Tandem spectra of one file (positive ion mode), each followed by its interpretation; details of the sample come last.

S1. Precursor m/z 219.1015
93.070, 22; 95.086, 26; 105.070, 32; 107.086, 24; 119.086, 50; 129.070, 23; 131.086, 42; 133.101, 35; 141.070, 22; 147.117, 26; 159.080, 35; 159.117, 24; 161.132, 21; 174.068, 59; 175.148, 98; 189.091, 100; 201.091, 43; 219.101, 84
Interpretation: Ion formula C13H15O3+; adduct and structure open. It comes off at 6.3 min.
Fragment ions: 219.101 C13H15O3+ (precursor) | 201.091 C13H13O2+ (H2O lost) | 189.091 C12H13O2+ (CH2O lost) | 174.068 C11H10O2+• | 159.080 C11H11O+ (C2H4O2 lost) | 141.070 C11H9+ (C2H6O3 lost) | 129.070 C10H9+ (C3H6O3 lost) | 119.086 C9H11+ (C4H4O3 lost) | 107.086 C8H11+ (C5H4O3 lost) | 105.070 C8H9+ (C5H6O3 lost) | 95.086 C7H11+ (C6H4O3 lost) | 93.070 C7H9+ (C6H6O3 lost)
Candidates for C13H16O4 [M+H-H2O]+, with the chance of each: COc1cc(C2OCC3COCC32)ccc1O 19% | COc1cc(C23COCC2COC3)ccc1O 7% | CC(=O)c1ccc2c(c1)C(O)C(C(C)(C)O)O2 7% | something else 67%

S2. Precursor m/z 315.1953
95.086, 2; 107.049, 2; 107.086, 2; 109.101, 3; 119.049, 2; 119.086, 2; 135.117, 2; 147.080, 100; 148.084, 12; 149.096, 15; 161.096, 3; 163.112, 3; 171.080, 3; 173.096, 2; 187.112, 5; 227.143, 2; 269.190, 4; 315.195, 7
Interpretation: Ion formula C20H27O3+; adduct and structure open. It comes off at 6.5 min.
Fragment ions: 315.195 C20H27O3+ (precursor) | 269.190 C19H25O+ (CH2O2 lost) | 187.112 C13H15O+ (C7H12O2 lost)

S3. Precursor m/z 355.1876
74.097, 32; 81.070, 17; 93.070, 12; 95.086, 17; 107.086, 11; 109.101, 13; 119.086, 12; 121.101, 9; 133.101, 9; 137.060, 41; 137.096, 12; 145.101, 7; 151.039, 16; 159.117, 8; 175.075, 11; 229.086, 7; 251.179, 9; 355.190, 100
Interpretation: C20H28NaO4+; most likely C20H28O4 as [M+Na]+. No structure assigned. It comes off at 6.5 min.
Fragment ions: 355.190 C20H28NaO4+ (precursor) | 251.179 C19H23+ (CH5NaO4 lost) | 229.086 C14H13O3+ (C6H15NaO lost) | 175.075 C11H11O2+ (C9H17NaO2 lost) | 151.039 C8H7O3+ | 137.096 C9H13O+ | 137.060 C8H9O2+ | 119.086 C9H11+ | 109.101 C8H13+ | 107.086 C8H11+ | 95.086 C7H11+ | 93.070 C7H9+ | 81.070 C6H9+

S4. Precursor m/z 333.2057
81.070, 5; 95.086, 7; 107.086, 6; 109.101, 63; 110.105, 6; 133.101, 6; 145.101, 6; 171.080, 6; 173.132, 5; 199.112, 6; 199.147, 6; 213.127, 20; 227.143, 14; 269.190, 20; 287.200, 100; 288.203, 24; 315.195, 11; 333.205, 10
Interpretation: C20H29O4+; most likely C20H28O4 as [M+H]+. No structure assigned. It comes off at 6.4 min.
Fragment ions: 333.205 C20H29O4+ (precursor) | 315.195 C20H27O3+ (H2O lost) | 287.200 C19H27O2+ (CH2O2 lost) | 269.190 C19H25O+ (CH2O2 + H2O lost) | 227.143 C16H19O+ (C4H10O3 lost) | 213.127 C15H17O+ (C5H12O3 lost) | 199.147 C15H19+ (C5H10O4 lost) | 199.112 C14H15O+ (C6H14O3 lost) | 171.080 C12H11O+ (C8H18O3 lost) | 109.101 C8H13+ | 107.086 C8H11+ | 95.086 C7H11+ | 81.070 C6H9+

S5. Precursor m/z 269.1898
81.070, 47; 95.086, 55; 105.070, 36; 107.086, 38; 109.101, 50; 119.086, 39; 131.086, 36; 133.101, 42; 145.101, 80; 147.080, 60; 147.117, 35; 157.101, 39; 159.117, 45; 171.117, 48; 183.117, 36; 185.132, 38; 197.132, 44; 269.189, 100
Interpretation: Ion formula C19H25O+; adduct and structure open. It comes off at 6.4 min.
Fragment ions: 269.189 C19H25O+ (precursor) | 197.132 C15H17+ (C4H8O lost) | 185.132 C14H17+ (C5H8O lost) | 183.117 C14H15+ (C5H10O lost) | 119.086 C9H11+ (C10H14O lost) | 109.101 C8H13+ (C11H12O lost) | 107.086 C8H11+ (C11H14O lost) | 105.070 C8H9+ (C11H16O lost) | 95.086 C7H11+ (C12H14O lost) | 81.070 C6H9+ (C13H16O lost)

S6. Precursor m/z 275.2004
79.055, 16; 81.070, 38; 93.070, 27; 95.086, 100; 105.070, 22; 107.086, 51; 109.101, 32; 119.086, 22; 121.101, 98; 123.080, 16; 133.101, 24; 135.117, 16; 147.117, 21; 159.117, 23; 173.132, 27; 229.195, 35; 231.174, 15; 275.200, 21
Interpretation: Ion formula C18H27O2+; adduct and structure open. It comes off at 6.3 min.
Fragment ions: 275.200 C18H27O2+ (precursor) | 231.174 C16H23O+ (C2H4O lost) | 229.195 C17H25+ (CH2O2 lost) | 123.080 C8H11O+ (C10H16O lost) | 119.086 C9H11+ (C9H16O2 lost) | 109.101 C8H13+ (C10H14O2 lost) | 107.086 C8H11+ (C10H16O2 lost) | 105.070 C8H9+ (C10H18O2 lost) | 95.086 C7H11+ (C11H16O2 lost) | 93.070 C7H9+ (C11H18O2 lost) | 81.070 C6H9+ (C12H18O2 lost) | 79.055 C6H7+ (C12H20O2 lost)

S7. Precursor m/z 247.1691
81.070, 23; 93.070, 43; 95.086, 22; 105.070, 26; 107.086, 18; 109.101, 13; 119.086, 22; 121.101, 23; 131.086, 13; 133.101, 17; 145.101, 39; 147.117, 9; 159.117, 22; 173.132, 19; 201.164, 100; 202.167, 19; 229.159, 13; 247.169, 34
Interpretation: Ion formula C16H23O2+; adduct and structure open. It comes off at 6.4 min.
Fragment ions: 247.169 C16H23O2+ (precursor) | 229.159 C16H21O+ (H2O lost) | 201.164 C15H21+ (CH2O2 lost) | 119.086 C9H11+ (C7H12O2 lost) | 109.101 C8H13+ (C8H10O2 lost) | 107.086 C8H11+ (C8H12O2 lost) | 105.070 C8H9+ (C8H14O2 lost) | 95.086 C7H11+ (C9H12O2 lost) | 93.070 C7H9+ (C9H14O2 lost) | 81.070 C6H9+ (C10H14O2 lost)

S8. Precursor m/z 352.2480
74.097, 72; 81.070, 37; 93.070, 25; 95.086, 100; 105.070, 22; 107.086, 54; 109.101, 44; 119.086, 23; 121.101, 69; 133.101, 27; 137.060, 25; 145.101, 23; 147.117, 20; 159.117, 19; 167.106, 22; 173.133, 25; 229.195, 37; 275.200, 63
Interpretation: Ion formula C20H34NO4+; adduct and structure open. It comes off at 6.3 min.
Fragment ions: 275.200 C18H27O2+ (C2H7NO2 lost) | 229.195 C17H25+ (C3H9NO4 lost) | 167.106 C10H15O2+ (C10H19NO2 lost) | 137.060 C8H9O2+ | 119.086 C9H11+ | 109.101 C8H13+ | 107.086 C8H11+ | 105.070 C8H9+ | 95.086 C7H11+ | 93.070 C7H9+ | 81.070 C6H9+

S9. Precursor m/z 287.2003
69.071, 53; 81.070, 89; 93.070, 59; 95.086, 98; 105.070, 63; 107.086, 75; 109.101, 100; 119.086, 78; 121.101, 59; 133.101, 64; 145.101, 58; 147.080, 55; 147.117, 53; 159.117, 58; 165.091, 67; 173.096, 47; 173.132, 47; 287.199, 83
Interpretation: Ion formula C19H27O2+; adduct and structure open. It comes off at 6.5 min.
Fragment ions: 287.199 C19H27O2+ (precursor) | 173.096 C12H13O+ (C7H14O lost) | 165.091 C10H13O2+ (C9H14 lost) | 119.086 C9H11+ (C10H16O2 lost) | 109.101 C8H13+ (C11H14O2 lost) | 107.086 C8H11+ (C11H16O2 lost) | 105.070 C8H9+ (C11H18O2 lost) | 95.086 C7H11+ (C12H16O2 lost) | 93.070 C7H9+ (C12H18O2 lost) | 81.070 C6H9+ | 69.071 C5H9+

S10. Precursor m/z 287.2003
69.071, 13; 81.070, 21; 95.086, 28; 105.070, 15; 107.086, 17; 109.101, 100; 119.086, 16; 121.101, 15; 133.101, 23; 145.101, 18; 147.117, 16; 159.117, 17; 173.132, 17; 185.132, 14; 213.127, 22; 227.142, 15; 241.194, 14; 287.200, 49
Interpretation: Ion formula C19H27O2+; adduct and structure open. It comes off at 6.4 min.
Fragment ions: 287.200 C19H27O2+ (precursor) | 227.142 C16H19O+ (C3H8O lost) | 213.127 C15H17O+ (C4H10O lost) | 185.132 C14H17+ (C5H10O2 lost) | 119.086 C9H11+ (C10H16O2 lost) | 109.101 C8H13+ (C11H14O2 lost) | 107.086 C8H11+ (C11H16O2 lost) | 105.070 C8H9+ (C11H18O2 lost) | 95.086 C7H11+ (C12H16O2 lost) | 81.070 C6H9+ | 69.071 C5H9+

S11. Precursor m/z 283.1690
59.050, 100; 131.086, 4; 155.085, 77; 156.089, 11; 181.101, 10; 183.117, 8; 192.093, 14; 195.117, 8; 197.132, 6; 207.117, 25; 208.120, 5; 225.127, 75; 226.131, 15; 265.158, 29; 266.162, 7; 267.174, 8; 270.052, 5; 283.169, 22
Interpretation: Ion formula C19H23O2+; adduct and structure open. It comes off at 6.4 min.
Fragment ions: 283.169 C19H23O2+ (precursor) | 265.158 C19H21O+ (H2O lost) | 225.127 C16H17O+ (C3H6O lost) | 207.117 C16H15+ (C3H8O2 lost) | 197.132 C15H17+ (C4H6O2 lost) | 195.117 C15H15+ (C4H8O2 lost) | 192.093 C15H12+• | 183.117 C14H15+ (C5H8O2 lost) | 181.101 C14H13+ (C5H10O2 lost) | 155.085 C12H11+ (C7H12O2 lost) | 59.050 C3H7O+

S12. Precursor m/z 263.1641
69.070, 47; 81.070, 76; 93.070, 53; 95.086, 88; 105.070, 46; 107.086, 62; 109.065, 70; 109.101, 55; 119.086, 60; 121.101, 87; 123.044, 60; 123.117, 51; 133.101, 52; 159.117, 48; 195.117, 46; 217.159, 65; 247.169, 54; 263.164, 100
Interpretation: Ion formula C16H23O3+; adduct and structure open. It comes off at 6.4 min.
Fragment ions: 263.164 C16H23O3+ (precursor) | 217.159 C15H21O+ (CH2O2 lost) | 195.117 C15H15+ (CH8O3 lost) | 123.117 C9H15+ (C7H8O3 lost) | 123.044 C7H7O2+ (C9H16O lost) | 119.086 C9H11+ (C7H12O3 lost) | 109.101 C8H13+ (C8H10O3 lost) | 109.065 C7H9O+ (C9H14O2 lost) | 107.086 C8H11+ (C8H12O3 lost) | 105.070 C8H9+ (C8H14O3 lost) | 95.086 C7H11+ (C9H12O3 lost) | 93.070 C7H9+ (C9H14O3 lost) | 81.070 C6H9+ (C10H14O3 lost) | 69.070 C5H9+ (C11H14O3 lost)

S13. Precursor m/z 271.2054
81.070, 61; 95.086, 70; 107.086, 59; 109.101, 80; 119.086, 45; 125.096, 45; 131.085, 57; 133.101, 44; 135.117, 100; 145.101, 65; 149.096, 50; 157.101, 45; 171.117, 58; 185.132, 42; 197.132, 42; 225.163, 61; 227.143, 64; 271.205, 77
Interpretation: Ion formula C19H27O+; adduct and structure open. It comes off at 6.4 min.
Fragment ions: 271.205 C19H27O+ (precursor) | 227.143 C16H19O+ (C3H8 lost) | 225.163 C17H21+ (C2H6O lost) | 197.132 C15H17+ (C4H10O lost) | 185.132 C14H17+ (C5H10O lost) | 125.096 C8H13O+ (C11H14 lost) | 119.086 C9H11+ (C10H16O lost) | 109.101 C8H13+ (C11H14O lost) | 107.086 C8H11+ (C11H16O lost) | 95.086 C7H11+ (C12H16O lost) | 81.070 C6H9+ (C13H18O lost)

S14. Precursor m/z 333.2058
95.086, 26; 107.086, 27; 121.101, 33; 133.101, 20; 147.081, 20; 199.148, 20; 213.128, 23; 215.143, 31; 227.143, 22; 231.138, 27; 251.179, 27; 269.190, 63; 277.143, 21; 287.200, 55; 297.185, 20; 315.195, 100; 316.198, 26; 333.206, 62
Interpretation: Ion formula C20H29O4+; adduct and structure open. It comes off at 6.5 min.
Fragment ions: 333.206 C20H29O4+ (precursor) | 315.195 C20H27O3+ (H2O lost) | 297.185 C20H25O2+ (2 H2O lost) | 287.200 C19H27O2+ (CH2O2 lost) | 277.143 C16H21O4+ (C4H8 lost) | 269.190 C19H25O+ (CH2O2 + H2O lost) | 251.179 C19H23+ (CH6O4 lost) | 231.138 C15H19O2+ (C5H10O2 lost) | 227.143 C16H19O+ (C4H10O3 lost) | 215.143 C15H19O+ (C5H10O3 lost) | 213.128 C15H17O+ (C5H12O3 lost) | 199.148 C15H19+ (C5H10O4 lost) | 107.086 C8H11+ | 95.086 C7H11+

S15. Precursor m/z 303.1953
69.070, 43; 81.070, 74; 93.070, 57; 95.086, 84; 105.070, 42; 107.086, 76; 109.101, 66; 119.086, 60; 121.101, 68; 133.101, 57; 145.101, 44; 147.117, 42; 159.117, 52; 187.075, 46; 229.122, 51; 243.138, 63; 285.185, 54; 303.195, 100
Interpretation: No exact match. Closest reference: 7-hydroxy-10-(hydroxymethyl)-4,8,11,15-tetramethylbicyclo[11.2.0]pentadeca-4,8,14-trien-6-one, CC1=CC(=O)C(O)C(C)=CC(CO)C(C)CC2C=C(C)C2CC1 ([M+H-H2O]+ 301.2162), shifted by +1.9793 (+O -CH2). That gives C19H27O3+. The link is tentative. It comes off at 6.5 min.
Fragment ions: 303.195 C19H27O3+ (precursor) | 285.185 C19H25O2+ (H2O lost) | 243.138 C16H19O2+ (C3H8O lost) | 229.122 C15H17O2+ (C4H10O lost) | 119.086 C9H11+ (C10H16O3 lost) | 109.101 C8H13+ (C11H14O3 lost) | 107.086 C8H11+ (C11H16O3 lost) | 105.070 C8H9+ (C11H18O3 lost) | 95.086 C7H11+ | 93.070 C7H9+ | 81.070 C6H9+ | 69.070 C5H9+

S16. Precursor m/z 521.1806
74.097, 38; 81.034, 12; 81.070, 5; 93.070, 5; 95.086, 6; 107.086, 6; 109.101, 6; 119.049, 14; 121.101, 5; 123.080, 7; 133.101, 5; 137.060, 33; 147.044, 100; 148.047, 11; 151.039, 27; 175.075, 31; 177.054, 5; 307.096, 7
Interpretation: C29H29O9+; most likely C29H28O9 as [M+H]+. No structure assigned. It comes off at 6.3 min.
Fragment ions: 307.096 C19H15O4+ | 177.054 C10H9O3+ | 175.075 C11H11O2+ | 151.039 C8H7O3+ | 147.044 C9H7O2+ | 137.060 C8H9O2+ | 123.080 C8H11O+ | 119.049 C8H7O+ | 109.101 C8H13+ | 107.086 C8H11+ | 95.086 C7H11+ | 93.070 C7H9+ | 81.070 C6H9+ | 81.034 C5H5O+

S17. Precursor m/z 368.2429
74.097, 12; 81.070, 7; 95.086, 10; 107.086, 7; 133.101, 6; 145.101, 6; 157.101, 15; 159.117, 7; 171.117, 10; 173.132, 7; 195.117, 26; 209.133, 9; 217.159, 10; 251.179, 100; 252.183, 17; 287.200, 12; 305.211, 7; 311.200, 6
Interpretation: C20H34NO5+; most likely C20H30O5 as [M+NH4]+. No structure assigned. It comes off at 6.4 min.
Fragment ions: 305.211 C19H29O3+ (CH5NO2 lost) | 287.200 C19H27O2+ (CH7NO3 lost) | 251.179 C19H23+ (CH11NO5 lost) | 217.159 C15H21O+ (C5H13NO4 lost) | 195.117 C15H15+ (C5H19NO5 lost) | 107.086 C8H11+ | 95.086 C7H11+ | 81.070 C6H9+

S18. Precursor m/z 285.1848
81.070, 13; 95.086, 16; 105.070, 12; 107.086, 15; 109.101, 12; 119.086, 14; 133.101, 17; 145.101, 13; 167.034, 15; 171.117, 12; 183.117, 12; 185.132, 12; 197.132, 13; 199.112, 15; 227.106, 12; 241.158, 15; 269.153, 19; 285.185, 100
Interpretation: Ion formula C19H25O2+; adduct and structure open. It comes off at 6.3 min.
Fragment ions: 285.185 C19H25O2+ (precursor) | 269.153 C18H21O2+ (CH4 lost) | 241.158 C17H21O+ (C2H4O lost) | 227.106 C15H15O2+ (C4H10 lost) | 199.112 C14H15O+ (C5H10O lost) | 197.132 C15H17+ (C4H8O2 lost) | 185.132 C14H17+ (C5H8O2 lost) | 183.117 C14H15+ (C5H10O2 lost) | 119.086 C9H11+ (C10H14O2 lost) | 109.101 C8H13+ (C11H12O2 lost) | 107.086 C8H11+ (C11H14O2 lost) | 105.070 C8H9+ (C11H16O2 lost) | 95.086 C7H11+ (C12H14O2 lost) | 81.070 C6H9+

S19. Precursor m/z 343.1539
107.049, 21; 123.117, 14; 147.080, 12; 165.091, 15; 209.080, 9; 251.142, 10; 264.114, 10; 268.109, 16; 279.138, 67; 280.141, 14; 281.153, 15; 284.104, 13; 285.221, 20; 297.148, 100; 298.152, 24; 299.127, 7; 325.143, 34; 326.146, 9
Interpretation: Ion formula C20H23O5+; adduct and structure open. It comes off at 6.4 min.
Fragment ions: 325.143 C20H21O4+ (H2O lost) | 299.127 C18H19O4+ (C2H4O lost) | 297.148 C19H21O3+ (CH2O2 lost) | 284.104 C17H16O4+• | 281.153 C19H21O2+ (CH2O3 lost) | 279.138 C19H19O2+ (CH2O2 + H2O lost) | 268.109 C17H16O3+• | 264.114 C18H16O2+• | 165.091 C10H13O2+ (C10H10O3 lost) | 123.117 C9H15+ | 107.049 C7H7O+

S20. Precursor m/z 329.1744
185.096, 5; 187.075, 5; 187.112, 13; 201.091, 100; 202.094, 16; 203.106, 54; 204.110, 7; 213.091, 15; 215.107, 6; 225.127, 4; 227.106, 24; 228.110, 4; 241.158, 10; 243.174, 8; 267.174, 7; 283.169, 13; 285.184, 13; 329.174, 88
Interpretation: Ion formula C20H25O4+; adduct and structure open. It comes off at 6.4 min.
Fragment ions: 329.174 C20H25O4+ (precursor) | 285.184 C19H25O2+ (CO2 lost) | 283.169 C19H23O2+ (CH2O2 lost) | 243.174 C17H23O+ (C3H2O3 lost) | 241.158 C17H21O+ (C3H4O3 lost) | 227.106 C15H15O2+ (C5H10O2 lost) | 225.127 C16H17O+ (C4H8O3 lost) | 215.107 C14H15O2+ (C6H10O2 lost) | 213.091 C14H13O2+ (C6H12O2 lost) | 203.106 C13H15O2+ (C7H10O2 lost) | 201.091 C13H13O2+ (C7H12O2 lost) | 187.112 C13H15O+ (C7H10O3 lost) | 187.075 C12H11O2+ (C8H14O2 lost) | 185.096 C13H13O+ (C7H12O3 lost)

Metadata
Source given for the study: environmental samples
Mass spectrometer: Q Exactive HF
Preparation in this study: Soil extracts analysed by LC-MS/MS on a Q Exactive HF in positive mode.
Material: forest soil
Setting: forest
Method: positive mode LC-MS/MS, Q Exactive HF
Title: Tuebingen Forest Soil Meta-Metabolome
